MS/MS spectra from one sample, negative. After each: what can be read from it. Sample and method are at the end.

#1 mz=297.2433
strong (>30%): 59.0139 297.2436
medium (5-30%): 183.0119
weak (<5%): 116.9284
The ion is C18H33O3-. CE 27.5.
Peak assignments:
59.0139: C2H3O2-
297.2436: C18H33O3- precursor

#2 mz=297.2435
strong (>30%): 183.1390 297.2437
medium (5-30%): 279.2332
The ion is C18H33O3-. Likely class: Fatty Acyls. CE 27.5.
Peak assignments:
183.1390: C11H19O2-
279.2332: C18H31O2- (H2O lost)
297.2437: C18H33O3- precursor

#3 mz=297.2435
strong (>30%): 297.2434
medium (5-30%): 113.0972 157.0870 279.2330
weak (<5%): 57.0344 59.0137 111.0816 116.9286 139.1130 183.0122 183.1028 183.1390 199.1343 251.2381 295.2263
The ion is C18H33O3-. Likely class: Fatty Acyls. CE 27.5.
Peak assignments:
57.0344: C3H5O-
59.0137: C2H3O2-
111.0816: C7H11O-
113.0972: C7H13O-
139.1130: C9H15O-
157.0870: C8H13O3-
183.1390: C11H19O2-
199.1343: C11H19O3- (C7H14 lost)
251.2381: C17H31O- (CH2O2 lost)
279.2330: C18H31O2- (H2O lost)
297.2434: C18H33O3- precursor

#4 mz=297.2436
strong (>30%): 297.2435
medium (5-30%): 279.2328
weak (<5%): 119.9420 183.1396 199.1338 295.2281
The ion is C18H33O3-. Likely class: Fatty Acyls. CE 27.5.
Peak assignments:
183.1396: C11H19O2-
199.1338: C11H19O3- (C7H14 lost)
279.2328: C18H31O2- (H2O lost)
297.2435: C18H33O3- precursor

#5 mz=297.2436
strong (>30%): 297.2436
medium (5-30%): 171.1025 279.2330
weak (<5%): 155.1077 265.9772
The ion is C18H33O3-. Likely class: Fatty Acyls. CE 27.5.
Peak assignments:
155.1077: C9H15O2-
171.1025: C9H15O3-
279.2330: C18H31O2- (H2O lost)
297.2436: C18H33O3- precursor

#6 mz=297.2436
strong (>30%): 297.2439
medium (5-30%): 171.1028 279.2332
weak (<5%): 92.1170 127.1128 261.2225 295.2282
The ion is C18H33O3-. Likely class: Fatty Acyls. CE 27.5.
Peak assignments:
127.1128: C8H15O-
171.1028: C9H15O3-
261.2225: C18H29O- (2 H2O lost)
279.2332: C18H31O2- (H2O lost)
297.2439: C18H33O3- precursor

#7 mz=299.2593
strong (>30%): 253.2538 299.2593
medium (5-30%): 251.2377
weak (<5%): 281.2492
The ion is C18H35O3-. Likely class: Fatty Acyls. CE 27.5.
Peak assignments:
251.2377: C17H31O- (CH4O2 lost)
253.2538: C17H33O- (CH2O2 lost)
299.2593: C18H35O3- precursor

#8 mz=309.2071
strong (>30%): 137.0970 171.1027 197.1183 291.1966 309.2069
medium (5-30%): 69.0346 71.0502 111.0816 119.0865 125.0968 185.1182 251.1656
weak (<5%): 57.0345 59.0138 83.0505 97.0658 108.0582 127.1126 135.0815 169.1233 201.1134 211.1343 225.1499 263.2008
The ion is C18H29O4-. CE 27.5.
Peak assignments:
69.0346: C4H5O-
71.0502: C4H7O-
97.0658: C6H9O-
111.0816: C7H11O-
119.0865: C9H11-
125.0968: C8H13O-
137.0970: C9H13O-
171.1027: C9H15O3-
185.1182: C10H17O3-
197.1183: C11H17O3-
251.1656: C15H23O3- (C3H6O lost)
291.1966: C18H27O3- (H2O lost)
309.2069: C18H29O4- precursor

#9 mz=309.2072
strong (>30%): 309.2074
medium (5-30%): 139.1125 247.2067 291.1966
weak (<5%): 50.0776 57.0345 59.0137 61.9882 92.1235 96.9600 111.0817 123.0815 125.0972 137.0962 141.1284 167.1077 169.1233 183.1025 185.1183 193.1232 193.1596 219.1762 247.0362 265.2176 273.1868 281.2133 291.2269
The ion is C18H29O4-. CE 27.5.
Peak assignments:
57.0345: C3H5O-
59.0137: C2H3O2-
111.0817: C7H11O-
123.0815: C8H11O-
125.0972: C8H13O-
137.0962: C9H13O-
139.1125: C9H15O-
141.1284: C9H17O-
167.1077: C10H15O2-
169.1233: C10H17O2-
183.1025: C10H15O3-
185.1183: C10H17O3-
193.1232: C12H17O2-
193.1596: C13H21O-
247.2067: C17H27O- (CH2O3 lost)
265.2176: C17H29O2- (CO2 lost)
291.1966: C18H27O3- (H2O lost)
309.2074: C18H29O4- precursor

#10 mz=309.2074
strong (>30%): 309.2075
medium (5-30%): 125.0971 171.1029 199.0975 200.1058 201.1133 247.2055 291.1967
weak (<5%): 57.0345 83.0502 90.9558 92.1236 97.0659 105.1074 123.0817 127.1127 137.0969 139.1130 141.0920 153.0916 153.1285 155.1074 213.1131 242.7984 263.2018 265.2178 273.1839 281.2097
The ion is C18H29O4-. CE 27.5.
Peak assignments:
57.0345: C3H5O-
97.0659: C6H9O-
123.0817: C8H11O-
125.0971: C8H13O-
127.1127: C8H15O-
137.0969: C9H13O-
139.1130: C9H15O-
141.0920: C8H13O2-
153.0916: C9H13O2-
155.1074: C9H15O2-
171.1029: C9H15O3-
199.0975: C10H15O4-
201.1133: C10H17O4-
213.1131: C11H17O4- (C7H12 lost)
247.2055: C17H27O- (CH2O3 lost)
263.2018: C17H27O2- (CH2O2 lost)
265.2178: C17H29O2- (CO2 lost)
291.1967: C18H27O3- (H2O lost)
309.2075: C18H29O4- precursor

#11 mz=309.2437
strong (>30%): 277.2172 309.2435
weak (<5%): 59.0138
Likely formula C19H34O3 ([M-H]-, ion C19H33O3-). CE 27.5.
Peak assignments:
59.0138: C2H3O2-
277.2172: C18H29O2- (CH4O lost)
309.2435: C19H33O3- precursor

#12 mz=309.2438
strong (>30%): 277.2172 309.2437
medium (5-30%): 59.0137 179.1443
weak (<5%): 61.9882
Likely formula C19H34O3 ([M-H]-, ion C19H33O3-). CE 27.5.
Peak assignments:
59.0137: C2H3O2-
179.1443: C12H19O-
277.2172: C18H29O2- (CH4O lost)
309.2437: C19H33O3- precursor

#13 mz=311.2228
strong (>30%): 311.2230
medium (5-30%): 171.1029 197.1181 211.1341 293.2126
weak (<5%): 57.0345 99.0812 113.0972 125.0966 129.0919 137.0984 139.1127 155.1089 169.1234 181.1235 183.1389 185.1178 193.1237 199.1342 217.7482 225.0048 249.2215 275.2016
The ion is C18H31O4-. CE 27.5.
Peak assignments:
57.0345: C3H5O-
99.0812: C6H11O-
113.0972: C7H13O-
125.0966: C8H13O-
129.0919: C7H13O2-
139.1127: C9H15O-
169.1234: C10H17O2-
171.1029: C9H15O3-
181.1235: C11H17O2-
183.1389: C11H19O2-
185.1178: C10H17O3-
193.1237: C12H17O2-
197.1181: C11H17O3-
199.1342: C11H19O3-
211.1341: C12H19O3-
249.2215: C17H29O- (CH2O3 lost)
275.2016: C18H27O2- (2 H2O lost)
293.2126: C18H29O3- (H2O lost)
311.2230: C18H31O4- precursor

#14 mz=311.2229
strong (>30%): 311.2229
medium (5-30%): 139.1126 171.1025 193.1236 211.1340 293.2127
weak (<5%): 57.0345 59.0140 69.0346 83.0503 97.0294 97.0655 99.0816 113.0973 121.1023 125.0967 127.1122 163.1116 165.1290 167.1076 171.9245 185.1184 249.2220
The ion is C18H31O4-. Likely class: Fatty Acyls. CE 27.5.
Peak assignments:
57.0345: C3H5O-
83.0503: C5H7O-
97.0294: C5H5O2-
97.0655: C6H9O-
99.0816: C6H11O-
113.0973: C7H13O-
121.1023: C9H13-
125.0967: C8H13O-
127.1122: C8H15O-
139.1126: C9H15O-
171.1025: C9H15O3-
185.1184: C10H17O3-
193.1236: C12H17O2-
211.1340: C12H19O3-
249.2220: C17H29O- (CH2O3 lost)
293.2127: C18H29O3- (H2O lost)
311.2229: C18H31O4- precursor

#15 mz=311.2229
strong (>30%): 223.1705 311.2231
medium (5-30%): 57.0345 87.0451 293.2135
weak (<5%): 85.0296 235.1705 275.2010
The ion is C18H31O4-. Likely class: Fatty Acyls. CE 27.5.
Peak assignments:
57.0345: C3H5O-
85.0296: C4H5O2-
87.0451: C4H7O2-
223.1705: C14H23O2- (C4H8O2 lost)
235.1705: C15H23O2- (C3H8O2 lost)
275.2010: C18H27O2- (2 H2O lost)
311.2231: C18H31O4- precursor

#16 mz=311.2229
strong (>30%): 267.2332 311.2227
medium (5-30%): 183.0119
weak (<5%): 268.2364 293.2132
The ion is C18H31O4-. CE 27.5.
Peak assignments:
267.2332: C17H31O2- (CO2 lost)
311.2227: C18H31O4- precursor

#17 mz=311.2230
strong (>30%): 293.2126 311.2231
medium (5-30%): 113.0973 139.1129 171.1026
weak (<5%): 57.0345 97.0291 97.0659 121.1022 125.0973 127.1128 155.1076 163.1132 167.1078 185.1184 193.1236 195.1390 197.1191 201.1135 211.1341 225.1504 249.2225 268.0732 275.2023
The ion is C18H31O4-. CE 27.5.
Peak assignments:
113.0973: C7H13O-
121.1022: C9H13-
125.0973: C8H13O-
139.1129: C9H15O-
155.1076: C9H15O2-
171.1026: C9H15O3-
211.1341: C12H19O3-
293.2126: C18H29O3- (H2O lost)
311.2231: C18H31O4- precursor

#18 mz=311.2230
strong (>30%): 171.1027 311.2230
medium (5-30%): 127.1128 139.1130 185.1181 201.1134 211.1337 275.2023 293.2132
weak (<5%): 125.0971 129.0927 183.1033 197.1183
The ion is C18H31O4-. CE 27.5.
Peak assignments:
127.1128: C8H15O-
139.1130: C9H15O-
171.1027: C9H15O3-
185.1181: C10H17O3-
201.1134: C10H17O4-
211.1337: C12H19O3-
311.2230: C18H31O4- precursor

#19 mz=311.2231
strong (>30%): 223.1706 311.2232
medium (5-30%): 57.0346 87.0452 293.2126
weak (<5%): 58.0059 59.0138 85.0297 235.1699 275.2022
The ion is C18H31O4-. Likely class: Fatty Acyls. CE 27.5.
Peak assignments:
57.0346: C3H5O-
59.0138: C2H3O2-
85.0297: C4H5O2-
87.0452: C4H7O2-
223.1706: C14H23O2- (C4H8O2 lost)
235.1699: C15H23O2- (C3H8O2 lost)
275.2022: C18H27O2- (2 H2O lost)
293.2126: C18H29O3- (H2O lost)
311.2232: C18H31O4- precursor

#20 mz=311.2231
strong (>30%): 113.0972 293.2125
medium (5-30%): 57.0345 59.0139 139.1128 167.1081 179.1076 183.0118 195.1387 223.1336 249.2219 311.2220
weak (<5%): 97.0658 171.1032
The ion is C18H31O4-. Likely class: Fatty Acyls. CE 27.5.
Peak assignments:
57.0345: C3H5O-
59.0139: C2H3O2-
113.0972: C7H13O-
139.1128: C9H15O-
167.1081: C10H15O2-
179.1076: C11H15O2-
195.1387: C12H19O2-
223.1336: C13H19O3- (C5H12O lost)
249.2219: C17H29O- (CH2O3 lost)
293.2125: C18H29O3- (H2O lost)
311.2220: C18H31O4- precursor

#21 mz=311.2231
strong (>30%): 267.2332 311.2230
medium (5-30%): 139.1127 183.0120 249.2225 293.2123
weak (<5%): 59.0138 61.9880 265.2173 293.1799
The ion is C18H31O4-. Likely class: Fatty Acyls. CE 27.5.
Peak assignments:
59.0138: C2H3O2-
139.1127: C9H15O-
249.2225: C17H29O- (CH2O3 lost)
267.2332: C17H31O2- (CO2 lost)
293.2123: C18H29O3- (H2O lost)
311.2230: C18H31O4- precursor

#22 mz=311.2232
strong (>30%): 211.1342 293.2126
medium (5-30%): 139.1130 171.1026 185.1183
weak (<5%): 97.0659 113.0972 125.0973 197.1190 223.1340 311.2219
The ion is C18H31O4-. Likely class: Fatty Acyls. CE 27.5.
Peak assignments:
125.0973: C8H13O-
139.1130: C9H15O-
171.1026: C9H15O3-
185.1183: C10H17O3-
211.1342: C12H19O3-
293.2126: C18H29O3- (H2O lost)
311.2219: C18H31O4- precursor

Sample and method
Species named by the depositors: Zea mays
Instrument: Q Exactive
Dataset: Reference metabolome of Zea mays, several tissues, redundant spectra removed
